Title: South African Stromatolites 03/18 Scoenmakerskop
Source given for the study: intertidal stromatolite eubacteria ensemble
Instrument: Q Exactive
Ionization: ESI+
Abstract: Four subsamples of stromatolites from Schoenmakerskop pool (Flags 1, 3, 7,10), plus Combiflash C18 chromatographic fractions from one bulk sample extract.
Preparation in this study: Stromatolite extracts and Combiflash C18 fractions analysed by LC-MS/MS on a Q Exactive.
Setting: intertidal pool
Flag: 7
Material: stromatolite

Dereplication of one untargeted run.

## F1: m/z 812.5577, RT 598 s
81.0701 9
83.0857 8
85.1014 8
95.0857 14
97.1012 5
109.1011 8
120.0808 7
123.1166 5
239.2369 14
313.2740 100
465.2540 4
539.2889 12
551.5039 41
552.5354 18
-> SQDG 16:0_16:0, C41H78O12S, [M+NH4]+; sulfoquinovosyldiacylglycerol by its class-specific fragments. The spectrum gives chain length, not branching or attachment site.
Peak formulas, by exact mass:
81.0701 = C6H9+
83.0857 = C6H11+
85.1014 = C6H13+
95.0857 = C7H11+
97.1012 = C7H13+
109.1011 = C8H13+
120.0808 = C8H10N+
123.1166 = C9H15+
239.2369 = C16H31O+
313.2740 = C19H37O3+
539.2889 = C25H47O10S+
551.5039 = C35H67O4+
552.5354 = C35H70NO3+

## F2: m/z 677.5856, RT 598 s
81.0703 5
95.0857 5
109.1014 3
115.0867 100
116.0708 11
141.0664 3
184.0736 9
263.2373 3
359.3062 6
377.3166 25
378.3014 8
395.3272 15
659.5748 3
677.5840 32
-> Ion C41H77N2O5+, likely [M+H]+ of C41H76N2O5; structure open. Likely class: Carboxylic acids and derivatives.
Peak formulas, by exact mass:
81.0703 = C6H9+
95.0857 = C7H11+
115.0867 = C5H11N2O+
116.0708 = C5H10NO2+
359.3062 = C23H39N2O+
377.3166 = C23H41N2O2+
378.3014 = C23H40NO3+
395.3272 = C23H43N2O3+
677.5840 = C41H77N2O5+ precursor
Possible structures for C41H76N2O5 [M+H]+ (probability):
CCCCCCCCC=CCCCCCCCC(=O)OC(C=CCCCCCCCC)CCCCCCC(=O)NC(CCCN)C(=O)O (0.06)
CCCCCCCCC=CCCCCCCCC(=O)OC(CCCCCC=CCCCCCCCC)CC(=O)NC(CCCN)C(=O)O (in silico) (0.05)
none of these (0.89)

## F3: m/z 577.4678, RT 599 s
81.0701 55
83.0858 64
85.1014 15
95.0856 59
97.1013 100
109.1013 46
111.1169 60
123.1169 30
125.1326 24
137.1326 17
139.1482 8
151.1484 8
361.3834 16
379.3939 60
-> Level 3: C32H64O8 | [M+H]+ | CC(O)CCCCCCCCCCCCCCCCCCCCCC(O)CCOC1OC(CO)C(O)C(O)C1O or isomer Chain isomers are possible.
Peak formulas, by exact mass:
95.0856 = C7H11+
97.1013 = C7H13+
109.1013 = C8H13+
111.1169 = C8H15+
123.1169 = C9H15+
125.1326 = C9H17+
137.1326 = C10H17+
139.1482 = C10H19+
151.1484 = C11H19+
379.3939 = C26H51O+

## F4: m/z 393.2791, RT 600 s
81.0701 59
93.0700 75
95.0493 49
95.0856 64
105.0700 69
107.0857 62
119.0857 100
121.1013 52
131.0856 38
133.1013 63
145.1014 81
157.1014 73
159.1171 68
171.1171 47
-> Ion C27H37O2+, likely [M+H]+ of C27H36O2; structure open. Likely class: Prenol lipids.
Peak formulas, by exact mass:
81.0701 = C6H9+
93.0700 = C7H9+
95.0493 = C6H7O+
95.0856 = C7H11+
105.0700 = C8H9+
107.0857 = C8H11+
119.0857 = C9H11+
121.1013 = C9H13+
131.0856 = C10H11+
133.1013 = C10H13+
145.1014 = C11H13+
157.1014 = C12H13+
159.1171 = C12H15+
171.1171 = C13H15+
Possible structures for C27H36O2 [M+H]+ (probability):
3-hydroxy-10'-apo-alpha-carotenal, CC(C=CC=O)=CC=CC=C(C)C=CC=C(C)C=CC1C(C)=CC(O)CC1(C)C (0.21)
none of these (0.79)

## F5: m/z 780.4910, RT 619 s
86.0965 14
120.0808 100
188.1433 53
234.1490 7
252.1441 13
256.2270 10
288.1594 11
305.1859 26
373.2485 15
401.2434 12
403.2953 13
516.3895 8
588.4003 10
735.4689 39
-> Ion C43H66N5O8+, likely [M+NH4]+ of C43H62N4O8; structure open.
Peak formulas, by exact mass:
86.0965 = C5H12N+
120.0808 = C8H10N+
188.1433 = C13H18N+
234.1490 = C14H20NO2+
252.1441 = C10H22NO6+
256.2270 = C15H30NO2+
288.1594 = C17H22NO3+
305.1859 = C17H25N2O3+
373.2485 = C22H33N2O3+
401.2434 = C23H33N2O4+
403.2953 = C24H39N2O3+
588.4003 = C33H54N3O6+
735.4689 = C42H63N4O7+ (loss of CH3NO)

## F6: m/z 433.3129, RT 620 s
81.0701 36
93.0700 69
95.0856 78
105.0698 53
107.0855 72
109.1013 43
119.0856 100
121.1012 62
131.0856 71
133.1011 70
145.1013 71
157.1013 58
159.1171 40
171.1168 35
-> Composition C30H41O2+; not identified further.
Peak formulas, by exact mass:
81.0701 = C6H9+
93.0700 = C7H9+
95.0856 = C7H11+
105.0698 = C8H9+
107.0855 = C8H11+
109.1013 = C8H13+
119.0856 = C9H11+
121.1012 = C9H13+
131.0856 = C10H11+
133.1011 = C10H13+
145.1013 = C11H13+
157.1013 = C12H13+
159.1171 = C12H15+
171.1168 = C13H15+

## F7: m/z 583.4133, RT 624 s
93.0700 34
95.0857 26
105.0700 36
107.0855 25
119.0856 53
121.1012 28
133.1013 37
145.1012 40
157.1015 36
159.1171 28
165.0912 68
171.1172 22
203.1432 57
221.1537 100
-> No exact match. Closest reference: Antheraxanthin, CC(C=CC=C(C)C=CC1=C(C)CC(O)CC1(C)C)=CC=CC=C(C)C=CC=C(C)C=CC12OC1(C)CC(O)CC2(C)C ([M+H]+ 585.4302), shifted by -2.0157 (-H2). Ion C40H55O3+, neutral C40H54O3. The link is tentative.
Peak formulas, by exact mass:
93.0700 = C7H9+
95.0857 = C7H11+
105.0700 = C8H9+
107.0855 = C8H11+
119.0856 = C9H11+
121.1012 = C9H13+
133.1013 = C10H13+
145.1012 = C11H13+
157.1015 = C12H13+
159.1171 = C12H15+
165.0912 = C10H13O2+
171.1172 = C13H15+
203.1432 = C14H19O+
221.1537 = C14H21O2+

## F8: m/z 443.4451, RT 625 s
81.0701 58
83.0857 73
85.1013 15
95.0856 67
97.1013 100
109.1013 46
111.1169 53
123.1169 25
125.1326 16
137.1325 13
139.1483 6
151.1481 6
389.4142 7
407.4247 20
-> Ion C28H59O3+, likely [M+H]+ of C28H58O3; structure open. Likely class: Fatty Acyls.
Peak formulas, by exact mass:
81.0701 = C6H9+
83.0857 = C6H11+
85.1013 = C6H13+
95.0856 = C7H11+
97.1013 = C7H13+
109.1013 = C8H13+
111.1169 = C8H15+
123.1169 = C9H15+
125.1326 = C9H17+
137.1325 = C10H17+
139.1483 = C10H19+
151.1481 = C11H19+
389.4142 = C28H53+ (loss of 3 H2O)
407.4247 = C28H55O+ (loss of 2 H2O)
Possible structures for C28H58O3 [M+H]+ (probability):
octacosane-1,10,28-triol, OCCCCCCCCCCCCCCCCCCC(O)CCCCCCCCCO (0.17)
octacosane-1,3,27-triol, CC(O)CCCCCCCCCCCCCCCCCCCCCCCC(O)CCO (0.06)
none of these (0.77)

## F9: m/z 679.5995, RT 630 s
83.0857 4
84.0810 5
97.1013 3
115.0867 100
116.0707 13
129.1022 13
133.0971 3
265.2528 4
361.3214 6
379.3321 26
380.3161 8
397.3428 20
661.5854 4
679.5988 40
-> Ion C41H79N2O5+, likely [M+H]+ of C41H78N2O5; structure open. Likely class: Carboxylic acids and derivatives.
Peak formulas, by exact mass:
83.0857 = C6H11+
84.0810 = C5H10N+
115.0867 = C5H11N2O+
116.0707 = C5H10NO2+
129.1022 = C6H13N2O+
361.3214 = C23H41N2O+
379.3321 = C23H43N2O2+
380.3161 = C23H42NO3+
397.3428 = C23H45N2O3+
679.5988 = C41H79N2O5+ precursor
Possible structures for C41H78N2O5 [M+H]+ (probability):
CCCCCCCCC=CCCCCCCCC(=O)OC(CCCCCCCCCCCCCCC)CC(=O)NC(CCCN)C(=O)O (in silico) (0.10)
CCCCCCCCC=CCCCCCCCC(=O)OC(CCCCCCCCC)CCCCCCCC(=O)NC(CCCN)C(=O)O (0.10)
none of these (0.80)

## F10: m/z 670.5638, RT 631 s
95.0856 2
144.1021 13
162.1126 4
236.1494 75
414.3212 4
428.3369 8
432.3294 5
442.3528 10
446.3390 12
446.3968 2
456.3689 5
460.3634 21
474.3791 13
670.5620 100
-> Fragments are those of a DGTS or DGTA betaine lipid. Mass fits DGTS 29:0, C39H75NO7, as [M+H]+.
Peak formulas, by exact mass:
144.1021 = C7H14NO2+
162.1126 = C7H16NO3+
236.1494 = C10H22NO5+
414.3212 = C23H44NO5+
428.3369 = C24H46NO5+
442.3528 = C25H48NO5+
456.3689 = C26H50NO5+
460.3634 = C25H50NO6+
474.3791 = C26H52NO6+
670.5620 = C39H76NO7+ precursor

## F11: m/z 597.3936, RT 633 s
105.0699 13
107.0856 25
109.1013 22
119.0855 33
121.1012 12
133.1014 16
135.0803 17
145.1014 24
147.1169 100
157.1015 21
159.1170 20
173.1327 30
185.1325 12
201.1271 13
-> Composition C40H53O4+; not identified further. Likely class: Prenol lipids.
Peak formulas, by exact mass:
105.0699 = C8H9+
107.0856 = C8H11+
109.1013 = C8H13+
119.0855 = C9H11+
121.1012 = C9H13+
133.1014 = C10H13+
135.0803 = C9H11O+
145.1014 = C11H13+
147.1169 = C11H15+
157.1015 = C12H13+
159.1170 = C12H15+
173.1327 = C13H17+
185.1325 = C14H17+
201.1271 = C14H17O+

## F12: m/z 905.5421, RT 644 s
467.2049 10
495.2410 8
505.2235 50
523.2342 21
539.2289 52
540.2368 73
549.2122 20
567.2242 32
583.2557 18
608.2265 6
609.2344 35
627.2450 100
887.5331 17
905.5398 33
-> Ion C54H73N4O8+, likely [M+H]+ of C54H72N4O8; structure open. Likely class: Tetrapyrroles and derivatives.
Peak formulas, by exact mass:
539.2289 = C31H31N4O5+
549.2122 = C32H29N4O5+
567.2242 = C32H31N4O6+
583.2557 = C33H35N4O6+
609.2344 = C34H33N4O7+
627.2450 = C34H35N4O8+
887.5331 = C54H71N4O7+ (loss of H2O)
905.5398 = C54H73N4O8+ precursor

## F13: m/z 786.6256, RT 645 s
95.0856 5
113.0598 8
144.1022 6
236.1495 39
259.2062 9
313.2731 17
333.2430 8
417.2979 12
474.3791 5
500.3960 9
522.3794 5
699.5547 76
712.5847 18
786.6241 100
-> Lipid: DGTS 38:5 (C48H83NO7, [M+H]+). Sum composition; the individual chains are not resolved.
Peak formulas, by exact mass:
95.0856 = C7H11+
113.0598 = C6H9O2+
144.1022 = C7H14NO2+
236.1495 = C10H22NO5+
259.2062 = C18H27O+
313.2731 = C19H37O3+
333.2430 = C21H33O3+
474.3791 = C26H52NO6+
500.3960 = C28H54NO6+
522.3794 = C30H52NO6+
699.5547 = C44H75O6+ (loss of C4H9NO)
786.6241 = C48H84NO7+ precursor

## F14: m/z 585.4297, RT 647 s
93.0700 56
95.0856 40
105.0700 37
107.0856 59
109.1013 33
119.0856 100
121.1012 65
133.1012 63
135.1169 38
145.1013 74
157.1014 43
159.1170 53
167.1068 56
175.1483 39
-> [M+H]+ of C40H56O3. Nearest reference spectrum Antheraxanthin, CC(C=CC=C(C)C=CC1=C(C)CC(O)CC1(C)C)=CC=CC=C(C)C=CC=C(C)C=CC12OC1(C)CC(O)CC2(C)C; the fit is partial, so an isomer is as likely.
Peak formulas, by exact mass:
93.0700 = C7H9+
95.0856 = C7H11+
105.0700 = C8H9+
107.0856 = C8H11+
109.1013 = C8H13+
119.0856 = C9H11+
121.1012 = C9H13+
133.1012 = C10H13+
135.1169 = C10H15+
145.1013 = C11H13+
157.1014 = C12H13+
159.1170 = C12H15+
175.1483 = C13H19+

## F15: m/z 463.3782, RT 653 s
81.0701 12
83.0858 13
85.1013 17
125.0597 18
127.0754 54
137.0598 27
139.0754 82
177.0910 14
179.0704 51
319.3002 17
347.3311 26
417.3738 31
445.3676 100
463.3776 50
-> Composition C29H51O4+; not identified further.
Peak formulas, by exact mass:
81.0701 = C6H9+
83.0858 = C6H11+
85.1013 = C6H13+
125.0597 = C7H9O2+
127.0754 = C7H11O2+
137.0598 = C8H9O2+
139.0754 = C8H11O2+
177.0910 = C11H13O2+
179.0704 = C10H11O3+
319.3002 = C22H39O+
347.3311 = C24H43O+
417.3738 = C28H49O2+ (loss of CH2O2)
445.3676 = C29H49O3+ (loss of H2O)
463.3776 = C29H51O4+ precursor

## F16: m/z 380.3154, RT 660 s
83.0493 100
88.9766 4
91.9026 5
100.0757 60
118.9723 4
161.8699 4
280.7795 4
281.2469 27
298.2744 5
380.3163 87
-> Composition C23H42NO3+; not identified further.
Peak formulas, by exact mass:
83.0493 = C5H7O+
100.0757 = C5H10NO+
281.2469 = C18H33O2+ (loss of C5H9NO)
298.2744 = C18H36NO2+ (loss of C5H6O)
380.3163 = C23H42NO3+ precursor

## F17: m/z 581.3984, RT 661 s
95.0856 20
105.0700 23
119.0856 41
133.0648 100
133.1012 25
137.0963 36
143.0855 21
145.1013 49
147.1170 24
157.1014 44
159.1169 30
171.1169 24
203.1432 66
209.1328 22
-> Ion C40H53O3+, likely [M+H]+ of C40H52O3; structure open.
Peak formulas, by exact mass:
95.0856 = C7H11+
105.0700 = C8H9+
119.0856 = C9H11+
133.0648 = C9H9O+
133.1012 = C10H13+
137.0963 = C9H13O+
143.0855 = C11H11+
145.1013 = C11H13+
147.1170 = C11H15+
157.1014 = C12H13+
159.1169 = C12H15+
171.1169 = C13H15+
203.1432 = C14H19O+
209.1328 = C16H17+
Possible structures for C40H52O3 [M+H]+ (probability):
Phoenicoxanthin, CC(C=CC=C(C)C=CC1=C(C)C(=O)CCC1(C)C)=CC=CC=C(C)C=CC=C(C)C=CC1=C(C)C(=O)C(O)CC1(C)C (0.15)
none of these (0.85)

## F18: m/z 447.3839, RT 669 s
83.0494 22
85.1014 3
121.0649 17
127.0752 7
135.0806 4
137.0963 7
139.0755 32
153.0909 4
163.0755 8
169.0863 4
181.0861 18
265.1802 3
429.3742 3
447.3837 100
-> Composition C29H51O3+; not identified further.
Peak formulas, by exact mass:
83.0494 = C5H7O+
85.1014 = C6H13+
121.0649 = C8H9O+
127.0752 = C7H11O2+
135.0806 = C9H11O+
137.0963 = C9H13O+
139.0755 = C8H11O2+
153.0909 = C9H13O2+
163.0755 = C10H11O2+
169.0863 = C9H13O3+
181.0861 = C10H13O3+
265.1802 = C16H25O3+
429.3742 = C29H49O2+ (loss of H2O)
447.3837 = C29H51O3+ precursor

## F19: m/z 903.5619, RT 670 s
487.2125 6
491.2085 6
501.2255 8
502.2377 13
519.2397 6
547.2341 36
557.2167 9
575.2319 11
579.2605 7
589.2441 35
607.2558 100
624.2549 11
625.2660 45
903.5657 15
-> Ion C55H75N4O7+, likely [M+H]+ of C55H74N4O7; structure open. Likely class: Tetrapyrroles and derivatives.
Peak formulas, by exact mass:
502.2377 = C34H32NO3+
547.2341 = C33H31N4O4+
575.2319 = C36H33NO6+•
579.2605 = C34H35N4O5+
589.2441 = C35H33N4O5+
607.2558 = C35H35N4O6+
625.2660 = C35H37N4O7+
903.5657 = C55H75N4O7+ precursor
Possible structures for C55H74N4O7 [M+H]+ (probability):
C=Cc1c(C)c2cc3nc(c4c5nc(cc6[nH]c(cc1[nH]2)c(C)c6CC)C(C)=C5C(=O)OC4(O)C(=O)OC)C(CCC(=O)OCC=C(C)CCCC(C)CCCC(C)CCCC(C)C)C3C (0.23)
C=Cc1c(C)c2cc3nc(c4c5[nH]c(cc6nc(cc1[nH]2)C(CO)=C6CC)c(C)c5C(=O)C4(O)C(=O)OC)C(CCC(=O)OCC=C(C)CCCC(C)CCCC(C)CCCC(C)C)C3C (in silico) (0.09)
none of these (0.68)

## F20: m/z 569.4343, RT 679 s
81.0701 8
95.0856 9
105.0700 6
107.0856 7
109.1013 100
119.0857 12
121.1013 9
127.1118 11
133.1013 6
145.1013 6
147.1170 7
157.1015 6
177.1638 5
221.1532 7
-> Composition C40H57O2+; not identified further.
Peak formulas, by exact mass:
81.0701 = C6H9+
95.0856 = C7H11+
105.0700 = C8H9+
107.0856 = C8H11+
109.1013 = C8H13+
119.0857 = C9H11+
121.1013 = C9H13+
127.1118 = C8H15O+
133.1013 = C10H13+
145.1013 = C11H13+
147.1170 = C11H15+
157.1015 = C12H13+
177.1638 = C13H21+
221.1532 = C14H21O2+
